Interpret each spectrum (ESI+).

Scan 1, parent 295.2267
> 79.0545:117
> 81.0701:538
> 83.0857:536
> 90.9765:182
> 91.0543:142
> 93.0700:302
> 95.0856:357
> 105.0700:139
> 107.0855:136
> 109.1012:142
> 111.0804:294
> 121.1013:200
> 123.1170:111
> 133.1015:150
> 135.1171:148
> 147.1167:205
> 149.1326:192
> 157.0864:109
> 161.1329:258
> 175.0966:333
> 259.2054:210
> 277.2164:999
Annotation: Ion formula C18H31O3+; adduct and structure open. Observed at 253 s.
Annotated peaks: 79.0545: C6H7+; 81.0701: C6H9+; 83.0857: C6H11+; 91.0543: C7H7+; 93.0700: C7H9+; 95.0856: C7H11+; 105.0700: C8H9+ (C10H22O3 lost); 107.0855: C8H11+ (C10H20O3 lost); 109.1012: C8H13+ (C10H18O3 lost); 111.0804: C7H11O+ (C11H20O2 lost); 121.1013: C9H13+ (C9H18O3 lost); 123.1170: C9H15+ (C9H16O3 lost); 133.1015: C10H13+ (C8H18O3 lost); 135.1171: C10H15+ (C8H16O3 lost); 147.1167: C11H15+ (C7H16O3 lost); 149.1326: C11H17+ (C7H14O3 lost); 157.0864: C8H13O3+ (C10H18 lost); 161.1329: C12H17+ (C6H14O3 lost); 259.2054: C18H27O+ (2 H2O lost); 277.2164: C18H29O2+ (H2O lost)

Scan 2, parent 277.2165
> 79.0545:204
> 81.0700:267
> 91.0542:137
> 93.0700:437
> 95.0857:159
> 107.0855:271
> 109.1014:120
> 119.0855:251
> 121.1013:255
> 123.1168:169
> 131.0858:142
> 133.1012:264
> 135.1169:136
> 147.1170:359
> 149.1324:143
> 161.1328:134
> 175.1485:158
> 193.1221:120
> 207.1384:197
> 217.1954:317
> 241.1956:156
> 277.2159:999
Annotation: Ion formula C18H29O2+; adduct and structure open. Observed at 270 s.
Annotated peaks: 79.0545: C6H7+ (C12H22O2 lost); 81.0700: C6H9+ (C12H20O2 lost); 91.0542: C7H7+ (C11H22O2 lost); 93.0700: C7H9+ (C11H20O2 lost); 95.0857: C7H11+ (C11H18O2 lost); 107.0855: C8H11+ (C10H18O2 lost); 109.1014: C8H13+ (C10H16O2 lost); 119.0855: C9H11+ (C9H18O2 lost); 121.1013: C9H13+ (C9H16O2 lost); 123.1168: C9H15+ (C9H14O2 lost); 131.0858: C10H11+ (C8H18O2 lost); 133.1012: C10H13+ (C8H16O2 lost); 135.1169: C10H15+ (C8H14O2 lost); 147.1170: C11H15+ (C7H14O2 lost); 149.1324: C11H17+ (C7H12O2 lost); 161.1328: C12H17+ (C6H12O2 lost); 175.1485: C13H19+ (C5H10O2 lost); 193.1221: C12H17O2+ (C6H12 lost); 207.1384: C13H19O2+ (C5H10 lost); 217.1954: C16H25+ (C2H4O2 lost); 241.1956: C18H25+ (2 H2O lost); 277.2159: precursor

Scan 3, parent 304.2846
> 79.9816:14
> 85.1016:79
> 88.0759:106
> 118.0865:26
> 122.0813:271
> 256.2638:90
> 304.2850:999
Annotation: Ion formula C17H38NO3+; adduct and structure open. Observed at 273 s.
Annotated peaks: 85.1016: C6H13+; 88.0759: C4H10NO+; 118.0865: C5H12NO2+ (C12H26O lost); 122.0813: C4H12NO3+ (C13H26 lost); 256.2638: C16H34NO+ (CH4O2 lost); 304.2850: precursor

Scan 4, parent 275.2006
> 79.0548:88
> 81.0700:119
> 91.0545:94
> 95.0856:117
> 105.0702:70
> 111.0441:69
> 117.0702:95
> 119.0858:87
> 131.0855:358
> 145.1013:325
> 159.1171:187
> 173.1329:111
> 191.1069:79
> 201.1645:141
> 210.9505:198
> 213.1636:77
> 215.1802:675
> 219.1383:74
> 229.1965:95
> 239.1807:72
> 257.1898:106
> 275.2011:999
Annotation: Ion formula C18H27O2+; adduct and structure open. Observed at 248 s.
Annotated peaks: 79.0548: C6H7+ (C12H20O2 lost); 81.0700: C6H9+ (C12H18O2 lost); 91.0545: C7H7+ (C11H20O2 lost); 95.0856: C7H11+ (C11H16O2 lost); 105.0702: C8H9+ (C10H18O2 lost); 111.0441: C6H7O2+ (C12H20 lost); 117.0702: C9H9+ (C9H18O2 lost); 119.0858: C9H11+ (C9H16O2 lost); 131.0855: C10H11+ (C8H16O2 lost); 145.1013: C11H13+ (C7H14O2 lost); 159.1171: C12H15+ (C6H12O2 lost); 173.1329: C13H17+ (C5H10O2 lost); 191.1069: C12H15O2+ (C6H12 lost); 201.1645: C15H21+ (C3H6O2 lost); 213.1636: C16H21+ (C2H6O2 lost); 215.1802: C16H23+ (C2H4O2 lost); 219.1383: C14H19O2+ (C4H8 lost); 229.1965: C17H25+ (CH2O2 lost); 239.1807: C18H23+ (2 H2O lost); 257.1898: C18H25O+ (H2O lost); 275.2011: precursor

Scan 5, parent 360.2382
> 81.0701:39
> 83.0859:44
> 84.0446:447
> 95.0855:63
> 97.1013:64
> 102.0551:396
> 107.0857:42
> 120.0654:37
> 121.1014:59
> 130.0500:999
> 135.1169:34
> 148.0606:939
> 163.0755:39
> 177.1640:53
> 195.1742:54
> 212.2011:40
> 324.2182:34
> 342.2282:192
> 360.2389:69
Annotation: C18H34NO6+; most likely C18H33NO6 as [M+H]+. No structure assigned. Observed at 269 s.
Annotated peaks: 83.0859: C6H11+; 84.0446: C4H6NO+; 95.0855: C7H11+; 97.1013: C7H13+; 102.0551: C4H8NO2+; 107.0857: C8H11+; 121.1014: C9H13+; 130.0500: C5H8NO3+; 148.0606: C5H10NO4+; 177.1640: C13H21+ (C5H13NO6 lost); 195.1742: C13H23O+ (C5H11NO5 lost); 212.2011: C13H26NO+ (C5H8O5 lost); 342.2282: C18H32NO5+ (H2O lost); 360.2389: precursor
Possible structures for C18H33NO6 [M+H]+ (probability): 3-hydroxytridecanoyl glutamic acid, CCCCCCCCCCC(O)CC(=O)NC(CCC(=O)O)C(=O)O (in silico), p=12%; none of these, p=88%

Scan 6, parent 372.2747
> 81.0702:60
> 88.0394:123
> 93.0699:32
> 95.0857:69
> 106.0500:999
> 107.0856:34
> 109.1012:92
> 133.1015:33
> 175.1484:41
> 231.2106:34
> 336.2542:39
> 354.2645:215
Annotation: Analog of 3-hydroxyhexadecanoyl serine (CCCCCCCCCCCCCC(O)CC(=O)NC(CO)C(=O)O); mass difference +12.0000, +C. Ion C20H38NO5+, neutral C20H37NO5. The link is tentative. Observed at 270 s.
Annotated peaks: 81.0702: C6H9+; 88.0394: C3H6NO2+; 93.0699: C7H9+; 95.0857: C7H11+; 106.0500: C3H8NO3+; 107.0856: C8H11+; 109.1012: C8H13+; 133.1015: C10H13+; 175.1484: C13H19+ (C7H19NO5 lost); 231.2106: C17H27+ (C3H11NO5 lost); 336.2542: C20H34NO3+ (2 H2O lost); 354.2645: C20H36NO4+ (H2O lost)

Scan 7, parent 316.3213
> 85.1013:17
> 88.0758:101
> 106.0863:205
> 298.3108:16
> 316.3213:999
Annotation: Ion formula C19H42NO2+; adduct and structure open. Observed at 305 s.
Annotated peaks: 85.1013: C6H13+; 298.3108: C19H40NO+ (H2O lost); 316.3213: precursor

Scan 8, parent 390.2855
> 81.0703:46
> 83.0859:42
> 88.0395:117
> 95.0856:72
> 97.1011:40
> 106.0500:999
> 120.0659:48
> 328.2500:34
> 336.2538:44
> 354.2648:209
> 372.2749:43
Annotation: C20H40NO6+; most likely C20H39NO6 as [M+H]+. No structure assigned. Observed at 228 s.
Annotated peaks: 81.0703: C6H9+; 83.0859: C6H11+; 88.0395: C3H6NO2+; 95.0856: C7H11+; 97.1011: C7H13+; 106.0500: C3H8NO3+; 120.0659: C4H10NO3+; 336.2538: C20H34NO3+ (3 H2O lost); 354.2648: C20H36NO4+ (2 H2O lost); 372.2749: C20H38NO5+ (H2O lost)

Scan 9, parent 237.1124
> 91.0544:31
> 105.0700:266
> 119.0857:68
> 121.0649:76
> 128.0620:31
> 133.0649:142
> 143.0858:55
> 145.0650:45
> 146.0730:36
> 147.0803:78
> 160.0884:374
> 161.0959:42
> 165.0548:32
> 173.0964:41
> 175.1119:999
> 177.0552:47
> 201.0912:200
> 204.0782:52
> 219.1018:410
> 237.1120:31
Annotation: C13H17O4+; most likely C13H16O4 as [M+H]+. No structure assigned. Observed at 251 s.
Annotated peaks: 105.0700: C8H9+ (C5H8O4 lost); 119.0857: C9H11+ (C4H6O4 lost); 121.0649: C8H9O+ (C5H8O3 lost); 133.0649: C9H9O+ (C4H8O3 lost); 143.0858: C11H11+ (C2H6O4 lost); 145.0650: C10H9O+ (C3H8O3 lost); 147.0803: C10H11O+ (C3H6O3 lost); 160.0884: C11H12O+•; 161.0959: C11H13O+ (C2H4O3 lost); 173.0964: C12H13O+ (CH2O2 + H2O lost); 175.1119: C12H15O+ (CH2O3 lost); 177.0552: C10H9O3+ (C3H8O lost); 201.0912: C13H13O2+ (2 H2O lost); 219.1018: C13H15O3+ (H2O lost); 237.1120: precursor

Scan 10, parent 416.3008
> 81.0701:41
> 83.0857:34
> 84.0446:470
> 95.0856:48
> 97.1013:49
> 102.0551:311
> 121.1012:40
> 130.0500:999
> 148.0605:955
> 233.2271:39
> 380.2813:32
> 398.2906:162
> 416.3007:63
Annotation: C22H42NO6+; most likely C22H41NO6 as [M+H]+. No structure assigned. Observed at 316 s.
Annotated peaks: 81.0701: C6H9+; 84.0446: C4H6NO+; 95.0856: C7H11+; 97.1013: C7H13+; 102.0551: C4H8NO2+; 130.0500: C5H8NO3+; 148.0605: C5H10NO4+; 398.2906: C22H40NO5+ (H2O lost); 416.3007: precursor
Possible structures for C22H41NO6 [M+H]+ (probability): CCCCCCCCCCCCCCC(O)CC(=O)NC(CCC(=O)O)C(=O)O (in silico), p=19%; none of these, p=81%

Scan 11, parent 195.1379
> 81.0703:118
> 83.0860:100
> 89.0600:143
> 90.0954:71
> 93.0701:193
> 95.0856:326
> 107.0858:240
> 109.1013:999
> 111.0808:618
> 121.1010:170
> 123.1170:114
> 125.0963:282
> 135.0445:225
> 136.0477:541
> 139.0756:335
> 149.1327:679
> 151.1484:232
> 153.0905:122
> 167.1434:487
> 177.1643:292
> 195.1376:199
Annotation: Ion formula C12H19O2+; adduct and structure open. Observed at 250 s.
Annotated peaks: 81.0703: C6H9+ (C6H10O2 lost); 83.0860: C6H11+ (C6H8O2 lost); 93.0701: C7H9+ (C5H10O2 lost); 95.0856: C7H11+ (C5H8O2 lost); 107.0858: C8H11+ (C4H8O2 lost); 109.1013: C8H13+ (C4H6O2 lost); 111.0808: C7H11O+ (C5H8O lost); 121.1010: C9H13+ (C3H6O2 lost); 123.1170: C9H15+ (C3H4O2 lost); 125.0963: C8H13O+ (C4H6O lost); 139.0756: C8H11O2+ (C4H8 lost); 149.1327: C11H17+ (CH2O2 lost); 151.1484: C11H19+ (CO2 lost); 153.0905: C9H13O2+ (C3H6 lost); 167.1434: C11H19O+ (CO lost); 195.1376: precursor

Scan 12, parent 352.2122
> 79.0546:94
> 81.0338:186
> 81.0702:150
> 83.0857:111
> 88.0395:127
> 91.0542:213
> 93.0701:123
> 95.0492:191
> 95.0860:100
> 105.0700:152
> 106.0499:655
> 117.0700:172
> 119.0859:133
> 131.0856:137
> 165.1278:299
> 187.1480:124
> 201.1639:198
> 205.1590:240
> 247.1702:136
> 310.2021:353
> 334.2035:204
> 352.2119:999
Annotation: Ion formula C19H30NO5+; adduct and structure open. Observed at 258 s.
Annotated peaks: 79.0546: C6H7+; 81.0338: C5H5O+; 81.0702: C6H9+; 83.0857: C6H11+; 88.0395: C3H6NO2+; 91.0542: C7H7+; 93.0701: C7H9+; 95.0492: C6H7O+; 95.0860: C7H11+; 105.0700: C8H9+; 106.0499: C3H8NO3+; 117.0700: C9H9+; 119.0859: C9H11+; 131.0856: C10H11+; 165.1278: C11H17O+ (C8H13NO4 lost); 187.1480: C14H19+ (C5H11NO5 lost); 201.1639: C15H21+ (C4H9NO5 lost); 205.1590: C14H21O+ (C5H9NO4 lost); 247.1702: C16H23O2+ (C3H7NO3 lost); 310.2021: C17H28NO4+ (C2H2O lost); 352.2119: precursor

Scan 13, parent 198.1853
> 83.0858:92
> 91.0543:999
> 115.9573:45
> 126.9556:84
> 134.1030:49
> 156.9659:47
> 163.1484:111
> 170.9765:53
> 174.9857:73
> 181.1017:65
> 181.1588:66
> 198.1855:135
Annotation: Ion formula C12H24NO+; adduct and structure open. Observed at 224 s.
Annotated peaks: 83.0858: C6H11+ (C6H13NO lost); 91.0543: C7H7+ (C5H17NO lost); 163.1484: C12H19+ (H2O + NH3 lost); 181.1588: C12H21O+ (NH3 lost); 198.1855: precursor

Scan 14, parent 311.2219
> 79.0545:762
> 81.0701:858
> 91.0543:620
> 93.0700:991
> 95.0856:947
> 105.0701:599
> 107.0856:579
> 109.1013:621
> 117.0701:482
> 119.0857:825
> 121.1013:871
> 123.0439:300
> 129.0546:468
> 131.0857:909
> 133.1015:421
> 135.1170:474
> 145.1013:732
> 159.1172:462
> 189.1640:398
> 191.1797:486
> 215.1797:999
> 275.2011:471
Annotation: Ion formula C18H31O4+; adduct and structure open. Observed at 247 s.
Annotated peaks: 79.0545: C6H7+; 81.0701: C6H9+; 91.0543: C7H7+; 93.0700: C7H9+; 95.0856: C7H11+; 105.0701: C8H9+; 107.0856: C8H11+; 109.1013: C8H13+; 117.0701: C9H9+ (C9H22O4 lost); 119.0857: C9H11+ (C9H20O4 lost); 121.1013: C9H13+ (C9H18O4 lost); 123.0439: C7H7O2+ (C11H24O2 lost); 129.0546: C6H9O3+ (C12H22O lost); 131.0857: C10H11+ (C8H20O4 lost); 133.1015: C10H13+ (C8H18O4 lost); 135.1170: C10H15+ (C8H16O4 lost); 145.1013: C11H13+ (C7H18O4 lost); 159.1172: C12H15+ (C6H16O4 lost); 189.1640: C14H21+ (C4H10O4 lost); 191.1797: C14H23+ (C4H8O4 lost); 215.1797: C16H23+ (C2H8O4 lost); 275.2011: C18H27O2+ (2 H2O lost)

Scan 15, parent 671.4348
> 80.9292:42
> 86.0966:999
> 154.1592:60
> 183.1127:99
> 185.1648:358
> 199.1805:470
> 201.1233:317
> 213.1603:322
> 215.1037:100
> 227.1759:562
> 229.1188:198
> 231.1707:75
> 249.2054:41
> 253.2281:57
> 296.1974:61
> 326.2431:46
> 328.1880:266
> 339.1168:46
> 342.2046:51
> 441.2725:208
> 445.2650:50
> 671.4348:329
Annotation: C32H59N6O9+; most likely C32H58N6O9 as [M+H]+. No structure assigned. Observed at 255 s.
Annotated peaks: 86.0966: C5H12N+; 154.1592: C10H20N+; 183.1127: C9H15N2O2+; 185.1648: C10H21N2O+; 199.1805: C11H23N2O+; 201.1233: C9H17N2O3+; 213.1603: C11H21N2O2+; 227.1759: C12H23N2O2+; 231.1707: C11H23N2O3+; 249.2054: C13H29O4+; 253.2281: C15H29N2O+; 296.1974: C15H26N3O3+; 328.1880: C15H26N3O5+; 339.1168: C27H15+; 445.2650: C20H37N4O7+; 671.4348: precursor

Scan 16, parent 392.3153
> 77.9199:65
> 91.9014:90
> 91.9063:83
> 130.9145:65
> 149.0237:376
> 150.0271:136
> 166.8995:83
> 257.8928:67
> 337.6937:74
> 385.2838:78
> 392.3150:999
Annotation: Unknown. Observed at 322 s.

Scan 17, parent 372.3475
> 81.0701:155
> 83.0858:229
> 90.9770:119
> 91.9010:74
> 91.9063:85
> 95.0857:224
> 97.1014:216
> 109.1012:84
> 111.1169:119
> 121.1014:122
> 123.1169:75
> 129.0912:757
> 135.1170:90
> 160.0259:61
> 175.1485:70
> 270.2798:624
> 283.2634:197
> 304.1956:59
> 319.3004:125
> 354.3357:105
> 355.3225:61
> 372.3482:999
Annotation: Ion formula probably C22H46NO3+. Observed at 318 s.
Annotated peaks: 81.0701: C6H9+; 83.0858: C6H11+; 95.0857: C7H11+; 97.1014: C7H13+; 109.1012: C8H13+; 111.1169: C8H15+; 121.1014: C9H13+; 123.1169: C9H15+; 129.0912: C7H13O2+; 135.1170: C10H15+; 175.1485: C13H19+ (C9H27NO3 lost); 270.2798: C17H36NO+ (C5H10O2 lost); 283.2634: C18H35O2+ (C4H11NO lost); 319.3004: C22H39O+ (2 H2O + NH3 lost); 354.3357: C22H44NO2+ (H2O lost); 355.3225: C22H43O3+ (NH3 lost); 372.3482: precursor

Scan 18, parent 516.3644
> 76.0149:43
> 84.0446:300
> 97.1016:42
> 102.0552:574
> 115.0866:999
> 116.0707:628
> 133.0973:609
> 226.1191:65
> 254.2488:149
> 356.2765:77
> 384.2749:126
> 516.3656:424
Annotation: C26H50N3O7+; most likely C26H49N3O7 as [M+H]+. No structure assigned. Observed at 279 s.
Annotated peaks: 84.0446: C4H6NO+; 97.1016: C7H13+; 102.0552: C4H8NO2+; 115.0866: C5H11N2O+; 116.0707: C5H10NO2+; 133.0973: C5H13N2O2+; 226.1191: C10H16N3O3+; 254.2488: C16H32NO+; 384.2749: C21H38NO5+ (C5H12N2O2 lost); 516.3656: precursor

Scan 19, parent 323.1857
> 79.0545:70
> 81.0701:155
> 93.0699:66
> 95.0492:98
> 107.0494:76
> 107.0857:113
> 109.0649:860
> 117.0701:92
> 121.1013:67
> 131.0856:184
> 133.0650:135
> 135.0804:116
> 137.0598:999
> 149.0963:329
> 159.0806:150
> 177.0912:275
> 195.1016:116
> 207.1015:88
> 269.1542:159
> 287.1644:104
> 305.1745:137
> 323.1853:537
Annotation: Ion formula C18H27O5+; adduct and structure open. Observed at 209 s.
Annotated peaks: 79.0545: C6H7+; 81.0701: C6H9+; 93.0699: C7H9+; 95.0492: C6H7O+; 107.0494: C7H7O+; 107.0857: C8H11+; 109.0649: C7H9O+; 117.0701: C9H9+; 121.1013: C9H13+; 131.0856: C10H11+ (C8H16O5 lost); 133.0650: C9H9O+ (C9H18O4 lost); 135.0804: C9H11O+ (C9H16O4 lost); 137.0598: C8H9O2+ (C10H18O3 lost); 149.0963: C10H13O+ (C8H14O4 lost); 159.0806: C11H11O+ (C7H16O4 lost); 177.0912: C11H13O2+ (C7H14O3 lost); 195.1016: C11H15O3+ (C7H12O2 lost); 207.1015: C12H15O3+ (C6H12O2 lost); 269.1542: C18H21O2+ (3 H2O lost); 287.1644: C18H23O3+ (2 H2O lost); 305.1745: C18H25O4+ (H2O lost); 323.1853: precursor

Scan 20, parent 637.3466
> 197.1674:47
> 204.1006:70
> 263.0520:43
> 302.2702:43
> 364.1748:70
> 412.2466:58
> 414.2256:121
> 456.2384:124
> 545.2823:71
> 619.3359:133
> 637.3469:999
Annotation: Ion formula probably C34H50N2NaO8+. Observed at 242 s.
Annotated peaks: 204.1006: C10H15NNaO2+; 302.2702: C17H36NO3+; 414.2256: C22H33NNaO5+; 545.2823: C27H42N2NaO8+ (C7H8 lost); 619.3359: C34H48N2NaO7+ (H2O lost); 637.3469: precursor

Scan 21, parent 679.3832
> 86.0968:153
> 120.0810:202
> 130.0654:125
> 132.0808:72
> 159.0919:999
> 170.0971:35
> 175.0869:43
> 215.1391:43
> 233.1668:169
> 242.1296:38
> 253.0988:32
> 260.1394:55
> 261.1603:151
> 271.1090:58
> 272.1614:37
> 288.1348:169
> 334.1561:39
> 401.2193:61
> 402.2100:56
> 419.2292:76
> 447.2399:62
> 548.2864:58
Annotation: C36H51N6O7+; most likely C36H50N6O7 as [M+H]+. No structure assigned. Observed at 215 s.
Annotated peaks: 86.0968: C5H12N+; 120.0810: C8H10N+; 130.0654: C9H8N+; 132.0808: C9H10N+; 159.0919: C10H11N2+; 175.0869: C10H11N2O+; 215.1391: C10H19N2O3+; 260.1394: C14H18N3O2+; 261.1603: C15H21N2O2+; 271.1090: C15H15N2O3+; 288.1348: C15H18N3O3+; 401.2193: C21H29N4O4+; 419.2292: C21H31N4O5+; 548.2864: C30H38N5O5+ (C6H13NO2 lost)

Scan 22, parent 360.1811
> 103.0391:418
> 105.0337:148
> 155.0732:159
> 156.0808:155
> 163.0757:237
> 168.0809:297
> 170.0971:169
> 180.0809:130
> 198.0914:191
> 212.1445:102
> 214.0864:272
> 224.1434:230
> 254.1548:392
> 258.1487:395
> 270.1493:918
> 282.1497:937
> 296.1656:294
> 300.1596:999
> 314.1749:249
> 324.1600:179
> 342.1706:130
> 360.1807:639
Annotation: C20H26NO5+; most likely C20H25NO5 as [M+H]+. No structure assigned. Observed at 231 s.
Annotated peaks: 103.0391: C4H7O3+; 105.0337: C7H5O+; 155.0732: C11H9N+•; 156.0808: C11H10N+; 163.0757: C10H11O2+ (C10H15NO3 lost); 168.0809: C12H10N+ (C8H16O5 lost); 170.0971: C12H12N+ (C8H14O5 lost); 180.0809: C13H10N+ (C7H16O5 lost); 198.0914: C13H12NO+ (C7H14O4 lost); 212.1445: C15H18N+ (C5H8O5 lost); 214.0864: C13H12NO2+ (C7H14O3 lost); 224.1434: C16H18N+ (C4H8O5 lost); 254.1548: C17H20NO+ (C3H6O4 lost); 258.1487: C16H20NO2+ (C4H6O3 lost); 270.1493: C17H20NO2+ (C3H6O3 lost); 282.1497: C18H20NO2+ (C2H6O3 lost); 296.1656: C19H22NO2+ (CH2O2 + H2O lost); 300.1596: C18H22NO3+ (C2H4O2 lost); 314.1749: C19H24NO3+ (CH2O2 lost); 324.1600: C20H22NO3+ (2 H2O lost); 342.1706: C20H24NO4+ (H2O lost); 360.1807: precursor

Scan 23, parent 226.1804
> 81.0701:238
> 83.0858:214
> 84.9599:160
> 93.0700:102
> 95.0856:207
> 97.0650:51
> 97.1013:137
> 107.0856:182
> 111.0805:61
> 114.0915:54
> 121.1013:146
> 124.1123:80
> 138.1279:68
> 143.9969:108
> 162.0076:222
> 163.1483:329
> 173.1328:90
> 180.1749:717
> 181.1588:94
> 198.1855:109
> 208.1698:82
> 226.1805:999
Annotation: Ion formula C13H24NO2+; adduct and structure open. Observed at 224 s.
Annotated peaks: 81.0701: C6H9+ (C7H15NO2 lost); 83.0858: C6H11+ (C7H13NO2 lost); 93.0700: C7H9+ (C6H15NO2 lost); 95.0856: C7H11+ (C6H13NO2 lost); 97.0650: C6H9O+ (C7H15NO lost); 97.1013: C7H13+ (C6H11NO2 lost); 107.0856: C8H11+ (C5H13NO2 lost); 111.0805: C7H11O+ (C6H13NO lost); 114.0915: C6H12NO+ (C7H12O lost); 121.1013: C9H13+ (C4H11NO2 lost); 124.1123: C8H14N+ (C5H10O2 lost); 138.1279: C9H16N+ (C4H8O2 lost); 163.1483: C12H19+ (CH5NO2 lost); 173.1328: C13H17+ (2 H2O + NH3 lost); 180.1749: C12H22N+ (CH2O2 lost); 181.1588: C12H21O+ (CH3NO lost); 198.1855: C12H24NO+ (CO lost); 208.1698: C13H22NO+ (H2O lost); 226.1805: precursor

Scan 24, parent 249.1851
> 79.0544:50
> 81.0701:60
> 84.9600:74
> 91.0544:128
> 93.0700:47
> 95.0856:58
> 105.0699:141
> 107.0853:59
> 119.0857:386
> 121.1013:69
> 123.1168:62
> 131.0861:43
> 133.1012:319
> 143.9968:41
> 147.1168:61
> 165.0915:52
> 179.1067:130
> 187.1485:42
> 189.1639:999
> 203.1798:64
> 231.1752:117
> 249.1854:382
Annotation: Ion formula C16H25O2+; adduct and structure open. Observed at 260 s.
Annotated peaks: 79.0544: C6H7+ (C10H18O2 lost); 81.0701: C6H9+ (C10H16O2 lost); 91.0544: C7H7+ (C9H18O2 lost); 93.0700: C7H9+ (C9H16O2 lost); 95.0856: C7H11+ (C9H14O2 lost); 105.0699: C8H9+ (C8H16O2 lost); 107.0853: C8H11+ (C8H14O2 lost); 119.0857: C9H11+ (C7H14O2 lost); 121.1013: C9H13+ (C7H12O2 lost); 123.1168: C9H15+ (C7H10O2 lost); 131.0861: C10H11+ (C6H14O2 lost); 133.1012: C10H13+ (C6H12O2 lost); 147.1168: C11H15+ (C5H10O2 lost); 165.0915: C10H13O2+ (C6H12 lost); 179.1067: C11H15O2+ (C5H10 lost); 187.1485: C14H19+ (C2H6O2 lost); 189.1639: C14H21+ (C2H4O2 lost); 203.1798: C15H23+ (CH2O2 lost); 231.1752: C16H23O+ (H2O lost); 249.1854: precursor

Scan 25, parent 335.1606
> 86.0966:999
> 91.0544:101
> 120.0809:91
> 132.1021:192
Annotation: Ion formula probably C17H23N2O5+. Observed at 226 s.
Annotated peaks: 86.0966: C5H12N+; 91.0544: C7H7+; 120.0809: C8H10N+; 132.1021: C6H14NO2+

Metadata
Source: Bacillus subtilis
Acquired on: Q Exactive
Dataset: Bacillus-Fungus interaction IV
